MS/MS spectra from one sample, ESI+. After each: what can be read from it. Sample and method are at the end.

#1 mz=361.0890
67.0542 (1) C5H7+
95.0491 (5) C6H7O+
123.0415 (1) C5H8NaO2+
243.0258 (1) C11H8NaO5+
261.0366 (28) C11H10NaO6+
262.0400 (2)
291.0835 (6) C13H16NaO6+ (loss of C3H2O2)
301.1227 (2)
329.0995 (1)
361.0883 (100) C16H18NaO8+ precursor
Annotation: Ion C16H18NaO8+, likely [M+Na]+ of C16H18O8; structure open. Elutes at 3.3 min.

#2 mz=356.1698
111.0803 (27) C7H11O+
139.0752 (36) C8H11O2+
167.0336 (19) C8H7O4+
221.0441 (71)
247.0596 (52)
271.0960 (23) C16H15O4+ (loss of CH11NO3)
289.1066 (100) C16H17O5+ (loss of CH9NO2)
293.1328 (100)
294.1357 (29)
307.1171 (40) C16H19O6+ (loss of CH7NO)
Annotation: Ion C17H26NO7+, likely [M+NH4]+ of C17H22O7; structure open. Likely class: Macrolides and analogues. Elutes at 3.3 min.

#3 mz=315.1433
159.1165 (10) C12H15+
163.0746 (11) C10H11O2+
175.0750 (23)
187.1115 (17) C13H15O+
205.1220 (18) C13H17O2+
215.1063 (21) C14H15O2+
233.1168 (35) C14H17O3+ (loss of CH6O4)
279.1218 (10) C15H19O5+ (loss of 2 H2O)
297.1326 (100) C15H21O6+ (loss of H2O)
298.1354 (9)
Annotation: Ion C15H23O7+, likely [M+H]+ of C15H22O7; structure open. Elutes at 3.3 min.

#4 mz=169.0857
57.0337 (38) C3H5O+
81.0334 (11) C5H5O+ (loss of C4H8O2)
83.0854 (16) C6H11+ (loss of C3H2O3)
109.0283 (27) C6H5O2+ (loss of C3H8O)
113.0595 (8) C6H9O2+ (loss of C3H4O)
123.0439 (100) C7H7O2+ (loss of C2H6O)
127.0388 (60) C6H7O3+ (loss of C3H6)
141.0544 (26) C7H9O3+ (loss of C2H4)
151.0751 (10) C9H11O2+ (loss of H2O)
169.0856 (47) C9H13O3+ precursor
Annotation: Ion C9H13O3+, likely [M+H]+ of C9H12O3; structure open. Elutes at 3.3 min.

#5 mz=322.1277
175.0385 (10) C10H7O3+
177.0543 (7) C10H9O3+
193.0493 (9) C10H9O4+
203.0336 (14) C11H7O4+
259.0961 (91) C15H15O4+ (loss of CH5NO2)
260.0995 (10)
287.0909 (100) C16H15O5+ (loss of H2O + NH3)
288.0942 (10)
305.1013 (98) C16H17O6+ (loss of NH3)
306.1048 (10)
Annotation: Ion C16H20NO6+, likely [M+NH4]+ of C16H16O6; structure open. Elutes at 3.3 min.

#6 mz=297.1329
109.0283 (8) C6H5O2+
111.0439 (8) C6H7O2+
159.1166 (13) C12H15+
187.1115 (22) C13H15O+
191.1064 (11) C12H15O2+
205.1221 (9) C13H17O2+ (loss of C2H4O4)
215.1064 (22) C14H15O2+ (loss of CH6O4)
233.1169 (13) C14H17O3+ (loss of CH2O2 + H2O)
279.1219 (11) C15H19O5+ (loss of H2O)
297.1328 (100) C15H21O6+ precursor
Annotation: Composition C15H21O6+; not identified further. Possibly an in-source product of scan 3. Elutes at 3.3 min.

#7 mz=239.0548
123.0438 (69) C7H7O2+
163.0724 (11)
165.0543 (19) C9H9O3+ (loss of C2H2O3)
169.0492 (14) C8H9O4+ (loss of C3H2O2)
193.0492 (71) C10H9O4+ (loss of CH2O2)
197.0804 (7)
198.1121 (70)
203.0335 (12) C11H7O4+ (loss of 2 H2O)
221.0441 (100) C11H9O5+ (loss of H2O)
222.0472 (7)
Annotation: Ion C11H11O6+, likely [M+H]+ of C11H10O6; structure open. Elutes at 3.3 min.

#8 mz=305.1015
55.0545 (9) C4H7+
175.0387 (23) C10H7O3+
177.0543 (12) C10H9O3+
193.0493 (12) C10H9O4+
203.0336 (21) C11H7O4+
259.0961 (100) C15H15O4+ (loss of CH2O2)
260.0994 (9)
287.0909 (72) C16H15O5+ (loss of H2O)
288.0942 (7)
305.1014 (16) C16H17O6+ precursor
Annotation: Composition C16H17O6+; not identified further. Possibly an in-source product of scan 5. Elutes at 3.3 min.

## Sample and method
Source given for the study: Alternaria
Mass spectrometer: Q Exactive
Preparation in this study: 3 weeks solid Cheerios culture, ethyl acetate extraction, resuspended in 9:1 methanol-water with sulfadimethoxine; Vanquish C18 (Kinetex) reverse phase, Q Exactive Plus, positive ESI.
Extract: ethyl acetate
Time: 3 weeks
Material: fungal culture extract
Method: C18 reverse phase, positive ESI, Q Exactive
Data set: Chemical and Genetic Fungal Diversity
